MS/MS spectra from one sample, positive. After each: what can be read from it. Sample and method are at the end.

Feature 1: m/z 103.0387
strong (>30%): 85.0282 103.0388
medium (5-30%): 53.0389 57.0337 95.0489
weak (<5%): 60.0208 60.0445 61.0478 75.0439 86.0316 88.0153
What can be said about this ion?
Likely formula C4H6O3 ([M+H]+, ion C4H7O3+). Estimated probability 0.97. Retention 0.7 min.
Assigned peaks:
103.0388 precursor
85.0282 C4H5O2+ (loss of H2O)
75.0439 C3H7O2+ (loss of CO)
57.0337 C3H5O+ (loss of CH2O2)
Chance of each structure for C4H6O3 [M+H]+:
2-Oxobutyric acid, CCC(=O)C(=O)O: 12%
3-hydroxy-2-methoxyprop-2-enal, COC(C=O)=CO: 10%
Methyl pyruvate, COC(=O)C(C)=O: 5%
Acetoacetic acid, CC(=O)CC(=O)O: 4%
none of these: 69%

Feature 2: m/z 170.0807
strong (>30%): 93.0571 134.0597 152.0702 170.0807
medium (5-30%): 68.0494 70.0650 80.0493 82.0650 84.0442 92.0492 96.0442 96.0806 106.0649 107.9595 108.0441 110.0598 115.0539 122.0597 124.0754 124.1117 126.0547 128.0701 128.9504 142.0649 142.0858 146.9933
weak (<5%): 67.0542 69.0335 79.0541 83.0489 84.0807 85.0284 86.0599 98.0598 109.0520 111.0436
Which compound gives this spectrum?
The ion is C8H12NO3+. Estimated probability 0.99. Retention 0.7 min.
Assigned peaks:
170.0807 precursor
152.0702 C8H10NO2+ (loss of H2O)
142.0858 C7H12NO2+ (loss of CO)
134.0597 C8H8NO+ (loss of 2 H2O)
128.0701 C6H10NO2+ (loss of C2H2O)
126.0547 C6H8NO2+ (loss of C2H4O)
124.0754 C7H10NO+ (loss of CH2O2)
122.0597 C7H8NO+ (loss of CH4O2)
111.0436 C6H7O2+ (loss of C2H5NO)
110.0598 C6H8NO+ (loss of C2H4O2)
108.0441 C6H6NO+ (loss of C2H6O2)
106.0649 C7H8N+ (loss of CH2O2 + H2O)
98.0598 C5H8NO+ (loss of C3H4O2)
96.0806 C6H10N+ (loss of C2H2O3)
96.0442 C5H6NO+ (loss of C3H6O2)
93.0571 C6H7N+•
92.0492 C6H6N+ (loss of C2H6O3)
86.0599 C4H8NO+ (loss of C4H4O2)
84.0442 C4H6NO+ (loss of C4H6O2)
83.0489 C5H7O+ (loss of C3H5NO2)
82.0650 C5H8N+ (loss of C3H4O3)
80.0493 C5H6N+ (loss of C3H6O3)
70.0650 C4H8N+
68.0494 C4H6N+

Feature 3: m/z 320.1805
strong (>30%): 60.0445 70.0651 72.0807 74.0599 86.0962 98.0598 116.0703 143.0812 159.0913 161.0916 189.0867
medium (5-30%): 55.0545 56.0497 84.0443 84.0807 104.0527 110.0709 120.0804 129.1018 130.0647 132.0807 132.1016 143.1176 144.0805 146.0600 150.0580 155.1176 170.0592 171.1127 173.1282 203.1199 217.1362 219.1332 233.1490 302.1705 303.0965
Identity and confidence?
Likely formula C13H25N3O6 ([M+H]+, ion C13H26N3O6+). Likely class: Carboxylic acids and derivatives. Estimated probability 0.97. Retention 0.8 min.
Assigned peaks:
302.1705 C13H24N3O5+ (loss of H2O)
233.1490 C10H21N2O4+ (loss of C3H5NO2)
219.1332 C9H19N2O4+
189.0867 C7H13N2O4+
173.1282 C8H17N2O2+
171.1127 C8H15N2O2+
170.0592 C11H8NO+
161.0916 C6H13N2O3+
159.0913 C10H11N2+
155.1176 C8H15N2O+
146.0600 C9H8NO+
144.0805 C10H10N+
143.1176 C7H15N2O+
143.0812 C6H11N2O2+
132.1016 C6H14NO2+
132.0807 C9H10N+
130.0647 C9H8N+
129.1018 C6H13N2O+
120.0804 C8H10N+
116.0703 C5H10NO2+
110.0709 C5H8N3+
98.0598 C5H8NO+
86.0962 C5H12N+
84.0807 C5H10N+
84.0443 C4H6NO+
74.0599 C3H8NO+
72.0807 C4H10N+
70.0651 C4H8N+
60.0445 C2H6NO+
56.0497 C3H6N+
55.0545 C4H7+
Chance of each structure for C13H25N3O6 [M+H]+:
Ser-Thr-Ile, CCC(C)C(NC(=O)C(NC(=O)C(N)CO)C(C)O)C(=O)O: 11%
Ser-Thr-Leu, CC(C)CC(NC(=O)C(NC(=O)C(N)CO)C(C)O)C(=O)O: 9%
none of these: 80%

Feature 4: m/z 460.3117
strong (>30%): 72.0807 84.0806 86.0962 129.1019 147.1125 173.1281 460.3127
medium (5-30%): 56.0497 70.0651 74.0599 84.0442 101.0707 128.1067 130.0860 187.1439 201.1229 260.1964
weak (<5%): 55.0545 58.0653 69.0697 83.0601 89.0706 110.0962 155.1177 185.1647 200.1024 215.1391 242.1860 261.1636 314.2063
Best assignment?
Likely formula C21H41N5O6 ([M+H]+, ion C21H42N5O6+). Likely class: Polypeptides. Estimated probability 0.99. Retention 0.7 min.
Assigned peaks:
460.3127 precursor
314.2063 C15H28N3O4+
260.1964 C12H26N3O3+
242.1860 C12H24N3O2+
201.1229 C9H17N2O3+
187.1439 C9H19N2O2+
173.1281 C8H17N2O2+
147.1125 C6H15N2O2+
130.0860 C6H12NO2+
129.1019 C6H13N2O+
128.1067 C7H14NO+
110.0962 C7H12N+
101.0707 C4H9N2O+
89.0706 C3H9N2O+
86.0962 C5H12N+
84.0806 C5H10N+
84.0442 C4H6NO+
74.0599 C3H8NO+
72.0807 C4H10N+
70.0651 C4H8N+
69.0697 C5H9+
58.0653 C3H8N+
56.0497 C3H6N+
55.0545 C4H7+

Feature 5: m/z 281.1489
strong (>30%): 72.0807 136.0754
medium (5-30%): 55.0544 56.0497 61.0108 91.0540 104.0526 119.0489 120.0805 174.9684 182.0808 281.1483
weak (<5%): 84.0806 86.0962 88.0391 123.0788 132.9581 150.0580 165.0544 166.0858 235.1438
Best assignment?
C14H20N2O4, [M+H]+: Val-Tyr or an isomer (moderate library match). CC(C)C(N)C(=O)NC(Cc1ccc(O)cc1)C(=O)O. Compound class: Carboxylic acids and derivatives. Retention 0.8 min.
Assigned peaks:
281.1483 precursor
235.1438 C13H19N2O2+ (loss of CH2O2)
182.0808 C9H12NO3+ (loss of C5H9NO)
165.0544 C9H9O3+
136.0754 C8H10NO+
119.0489 C8H7O+
91.0540 C7H7+
72.0807 C4H10N+
55.0544 C4H7+

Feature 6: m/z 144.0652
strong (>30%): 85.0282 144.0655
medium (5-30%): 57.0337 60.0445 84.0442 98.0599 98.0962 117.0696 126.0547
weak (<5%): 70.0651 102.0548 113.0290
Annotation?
The ion is C6H10NO3+. Estimated probability 1.00. Retention 0.8 min.
Assigned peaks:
144.0655 precursor
126.0547 C6H8NO2+ (loss of H2O)
102.0548 C4H8NO2+ (loss of C2H2O)
98.0599 C5H8NO+ (loss of CH2O2)
85.0282 C4H5O2+ (loss of C2H5NO)
84.0442 C4H6NO+ (loss of C2H4O2)
60.0445 C2H6NO+ (loss of C4H4O2)
57.0337 C3H5O+ (loss of C3H5NO2)

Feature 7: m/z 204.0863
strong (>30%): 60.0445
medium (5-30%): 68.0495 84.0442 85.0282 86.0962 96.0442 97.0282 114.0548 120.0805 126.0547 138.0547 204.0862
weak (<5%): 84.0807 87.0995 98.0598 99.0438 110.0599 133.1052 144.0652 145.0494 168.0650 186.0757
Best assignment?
The ion is C8H14NO5+. Likely class: Organooxygen compounds. Estimated probability 1.00. Retention 0.8 min.
Assigned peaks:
204.0862 precursor
168.0650 C8H10NO3+ (loss of 2 H2O)
144.0652 C6H10NO3+ (loss of C2H4O2)
138.0547 C7H8NO2+ (loss of CH6O3)
126.0547 C6H8NO2+ (loss of C2H6O3)
114.0548 C5H8NO2+ (loss of C3H6O3)
97.0282 C5H5O2+
96.0442 C5H6NO+
86.0962 C5H12N+
85.0282 C4H5O2+
84.0442 C4H6NO+
68.0495 C4H6N+
60.0445 C2H6NO+

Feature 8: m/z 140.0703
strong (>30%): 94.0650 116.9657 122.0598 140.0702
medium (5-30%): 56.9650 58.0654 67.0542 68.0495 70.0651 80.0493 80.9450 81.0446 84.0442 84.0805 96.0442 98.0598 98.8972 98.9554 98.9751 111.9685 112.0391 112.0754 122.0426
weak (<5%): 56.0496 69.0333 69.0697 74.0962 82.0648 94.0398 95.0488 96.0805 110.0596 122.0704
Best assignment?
The ion is C7H10NO2+. Estimated probability 0.99. Retention 0.7 min.
Assigned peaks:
140.0702 precursor
122.0598 C7H8NO+ (loss of H2O)
112.0754 C6H10NO+ (loss of CO)
112.0391 C5H6NO2+ (loss of C2H4)
110.0596 C6H8NO+ (loss of CH2O)
98.0598 C5H8NO+ (loss of C2H2O)
96.0805 C6H10N+ (loss of CO2)
96.0442 C5H6NO+ (loss of C2H4O)
95.0488 C6H7O+ (loss of CH3NO)
94.0650 C6H8N+ (loss of CH2O2)
84.0805 C5H10N+ (loss of C2O2)
84.0442 C4H6NO+ (loss of C3H4O)
82.0648 C5H8N+ (loss of C2H2O2)
80.0493 C5H6N+ (loss of C2H4O2)
70.0651 C4H8N+ (loss of C3H2O2)
69.0697 C5H9+ (loss of C2HNO2)
69.0333 C4H5O+ (loss of C3H5NO)
68.0495 C4H6N+ (loss of C3H4O2)
67.0542 C5H7+ (loss of C2H3NO2)
58.0654 C3H8N+ (loss of C4H2O2)
56.0496 C3H6N+ (loss of C4H4O2)

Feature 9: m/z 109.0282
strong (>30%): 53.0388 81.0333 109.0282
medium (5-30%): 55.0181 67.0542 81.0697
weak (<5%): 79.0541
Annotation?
The ion is C6H5O2+. Estimated probability 1.00. Retention 0.6 min.
Assigned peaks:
109.0282 precursor
81.0333 C5H5O+ (loss of CO)
55.0181 C3H3O+ (loss of C3H2O)
53.0388 C4H5+ (loss of C2O2)

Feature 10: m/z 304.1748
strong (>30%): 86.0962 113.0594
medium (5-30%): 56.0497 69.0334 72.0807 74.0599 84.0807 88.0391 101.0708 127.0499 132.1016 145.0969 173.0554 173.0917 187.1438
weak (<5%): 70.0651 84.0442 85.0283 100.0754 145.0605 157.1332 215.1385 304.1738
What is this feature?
The ion is C14H26NO6+. Likely class: Carboxylic acids and derivatives. Estimated probability 0.98. Retention 0.8 min.
Assigned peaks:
304.1738 precursor
113.0594 C6H9O2+
69.0334 C4H5O+

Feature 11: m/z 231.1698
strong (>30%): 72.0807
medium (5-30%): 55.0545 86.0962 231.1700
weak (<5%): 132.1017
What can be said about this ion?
Likely formula C11H22N2O3 ([M+H]+, ion C11H23N2O3+). Likely class: Carboxylic acids and derivatives. Estimated probability 1.00. Retention 0.8 min.
Assigned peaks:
231.1700 precursor
132.1017 C6H14NO2+ (loss of C5H9NO)
86.0962 C5H12N+
72.0807 C4H10N+
55.0545 C4H7+
Chance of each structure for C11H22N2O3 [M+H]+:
Valylleucine, CC(C)CC(NC(=O)C(N)C(C)C)C(=O)O: 8%
ValylIsoleucine, CCC(C)C(NC(=O)C(N)C(C)C)C(=O)O: 5%
none of these: 87%

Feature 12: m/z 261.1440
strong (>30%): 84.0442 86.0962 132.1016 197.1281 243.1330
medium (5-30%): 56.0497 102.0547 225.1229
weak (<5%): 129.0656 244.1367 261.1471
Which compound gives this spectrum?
The ion is C11H21N2O5+. Likely class: Carboxylic acids and derivatives. Estimated probability 1.00. Retention 0.8 min.
Assigned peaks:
243.1330 C11H19N2O4+ (loss of H2O)
225.1229 C11H17N2O3+ (loss of 2 H2O)
197.1281 C10H17N2O2+ (loss of CH2O2 + H2O)
132.1016 C6H14NO2+
129.0656 C5H9N2O2+
102.0547 C4H8NO2+
86.0962 C5H12N+
84.0442 C4H6NO+
56.0497 C3H6N+

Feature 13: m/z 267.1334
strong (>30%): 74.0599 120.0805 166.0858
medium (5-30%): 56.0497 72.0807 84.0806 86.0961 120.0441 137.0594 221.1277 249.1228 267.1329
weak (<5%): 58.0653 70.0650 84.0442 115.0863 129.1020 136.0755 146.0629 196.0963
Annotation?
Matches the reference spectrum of H-Thr-Phe-OH. Formula C13H18N2O4, ion [M+H]+, structure CC(O)C(N)C(=O)NC(Cc1ccccc1)C(=O)O. Retention 0.7 min.
Assigned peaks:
267.1329 precursor
249.1228 C13H17N2O3+ (loss of H2O)
221.1277 C12H17N2O2+ (loss of CH2O2)
166.0858 C9H12NO2+ (*NC(Cc1ccccc1)C(=O)O)
137.0594 C8H9O2+
136.0755 C8H10NO+
129.1020 C6H13N2O+
120.0805 C8H10N+ phenylalanine immonium
86.0961 C5H12N+
84.0806 C5H10N+
84.0442 C4H6NO+
74.0599 C3H8NO+
72.0807 C4H10N+
70.0650 C4H8N+
58.0653 C3H8N+
56.0497 C3H6N+

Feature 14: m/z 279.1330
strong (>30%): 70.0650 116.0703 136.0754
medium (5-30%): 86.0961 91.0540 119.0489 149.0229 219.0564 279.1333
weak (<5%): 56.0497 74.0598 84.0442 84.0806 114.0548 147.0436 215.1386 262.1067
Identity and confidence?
[M+H]+, C14H18N2O4, NC(Cc1ccc(O)cc1)C(=O)N1CCCC1C(=O)O, tyrosyl-proline [level 2]. Retention 0.8 min.
Assigned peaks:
279.1333 precursor
262.1067 C14H16NO4+ (loss of NH3)
149.0229 C8H5O3+
147.0436 C9H7O2+
136.0754 C8H10NO+ tyrosine immonium
119.0489 C8H7O+
116.0703 C5H10NO2+ (*N1CCCC1C(=O)O)
114.0548 C5H8NO2+ (*N1CCCC1C(=O)O)
91.0540 C7H7+ benzyl/tropylium
86.0961 C5H12N+
84.0806 C5H10N+
84.0442 C4H6NO+
70.0650 C4H8N+ pyrrolinium (proline/pyrrolidine immonium)

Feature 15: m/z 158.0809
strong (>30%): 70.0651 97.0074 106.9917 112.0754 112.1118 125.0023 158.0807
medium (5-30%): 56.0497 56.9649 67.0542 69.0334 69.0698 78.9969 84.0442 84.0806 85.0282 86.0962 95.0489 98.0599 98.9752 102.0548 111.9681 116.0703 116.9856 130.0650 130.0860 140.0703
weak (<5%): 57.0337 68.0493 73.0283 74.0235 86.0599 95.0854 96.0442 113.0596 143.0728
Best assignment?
The ion is C7H12NO3+. Estimated probability 0.94. Retention 0.9 min.
Assigned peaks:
158.0807 precursor
140.0703 C7H10NO2+ (loss of H2O)
130.0860 C6H12NO2+ (loss of CO)
116.0703 C5H10NO2+ (loss of C2H2O)
113.0596 C6H9O2+ (loss of CH3NO)
112.0754 C6H10NO+ (loss of CH2O2)
102.0548 C4H8NO2+ (loss of C3H4O)
98.0599 C5H8NO+ (loss of C2H4O2)
96.0442 C5H6NO+ (loss of C2H6O2)
95.0489 C6H7O+ (loss of CH5NO2)
86.0962 C5H12N+ (loss of C2O3)
86.0599 C4H8NO+ (loss of C3H4O2)
85.0282 C4H5O2+ (loss of C3H7NO)
84.0806 C5H10N+ (loss of C2H2O3)
84.0442 C4H6NO+ (loss of C3H6O2)
74.0235 C2H4NO2+ (loss of C5H8O)
73.0283 C3H5O2+ (loss of C4H7NO)
70.0651 C4H8N+ (loss of C3H4O3)
69.0698 C5H9+ (loss of C2H3NO3)
69.0334 C4H5O+ (loss of C3H7NO2)
67.0542 C5H7+ (loss of C2H5NO3)
57.0337 C3H5O+
56.0497 C3H6N+

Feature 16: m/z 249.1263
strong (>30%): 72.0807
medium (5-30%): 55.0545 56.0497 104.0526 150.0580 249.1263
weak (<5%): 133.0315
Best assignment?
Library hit: N(C(=O)C(N)C(C)C)C(CCSC)C(=O)O; C10H20N2O3S; [M+H]+. Retention 0.7 min.
Assigned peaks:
249.1263 precursor
150.0580 C5H12NO2S+ (*NC(CCSC)C(=O)O)
133.0315 C5H9O2S+ (*C(CCSC)C(=O)O)
104.0526 C4H10NS+
72.0807 C4H10N+ valine immonium
56.0497 C3H6N+
55.0545 C4H7+

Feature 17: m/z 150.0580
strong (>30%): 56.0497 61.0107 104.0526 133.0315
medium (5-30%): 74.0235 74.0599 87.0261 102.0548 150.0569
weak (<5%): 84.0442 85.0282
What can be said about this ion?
Methionine, C5H11NO2S, [M+H]+, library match (level 2). SMILES S(C)CCC(N)C(=O)O A positional isomer or stereoisomer could give the same spectrum. (Carboxylic acids and derivatives) Possibly an in-source product of scan 16. Retention 0.6 min.
Assigned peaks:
150.0569 precursor
133.0315 C5H9O2S+ (loss of NH3)
104.0526 C4H10NS+ (loss of CH2O2)
102.0548 C4H8NO2+ (loss of CH4S)
87.0261 C4H7S+ (loss of CH5NO2)
85.0282 C4H5O2+ (loss of CH7NS)
84.0442 C4H6NO+ (loss of CH6OS)
74.0599 C3H8NO+ (loss of C2H4OS)
74.0235 C2H4NO2+ (loss of C3H8S)
61.0107 C2H5S+ (loss of C3H7NO2)
56.0497 C3H6N+ (loss of C2H6O2S)

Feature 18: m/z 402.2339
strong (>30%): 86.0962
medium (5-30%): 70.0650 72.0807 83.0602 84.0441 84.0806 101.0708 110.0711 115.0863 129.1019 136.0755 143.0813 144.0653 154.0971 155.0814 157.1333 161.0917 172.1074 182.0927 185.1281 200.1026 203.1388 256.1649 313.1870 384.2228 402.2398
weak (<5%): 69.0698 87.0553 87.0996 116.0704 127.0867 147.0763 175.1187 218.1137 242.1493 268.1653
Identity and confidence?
Likely formula C17H31N5O6 ([M+H]+, ion C17H32N5O6+). Estimated probability 0.92. Retention 0.8 min.
Assigned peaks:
384.2228 C17H30N5O5+ (loss of H2O)
313.1870 C14H25N4O4+ (loss of C3H7NO2)
268.1653 C13H22N3O3+
256.1649 C12H22N3O3+
242.1493 C11H20N3O3+
218.1137 C8H16N3O4+
203.1388 C9H19N2O3+
200.1026 C8H14N3O3+
185.1281 C9H17N2O2+
182.0927 C8H12N3O2+
172.1074 C7H14N3O2+
161.0917 C6H13N2O3+
157.1333 C8H17N2O+
155.0814 C7H11N2O2+
154.0971 C7H12N3O+
147.0763 C5H11N2O3+
144.0653 C6H10NO3+
143.0813 C6H11N2O2+
136.0755 C8H10NO+
129.1019 C6H13N2O+
115.0863 C5H11N2O+
110.0711 C5H8N3+
101.0708 C4H9N2O+
86.0962 C5H12N+
84.0806 C5H10N+
84.0441 C4H6NO+
83.0602 C4H7N2+
72.0807 C4H10N+
70.0650 C4H8N+
Chance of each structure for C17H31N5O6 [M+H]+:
CCC(C)C(NC(=O)C(C)NC(=O)C(N)CCC(N)=O)C(=O)NC(C)C(=O)O (in silico): 13%
none of these: 87%

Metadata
Sample origin: Mus musculus
Instrument: Q Exactive
Sample: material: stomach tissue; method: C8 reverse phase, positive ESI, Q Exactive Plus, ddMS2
Study: Mice GIMap Stomach Positive
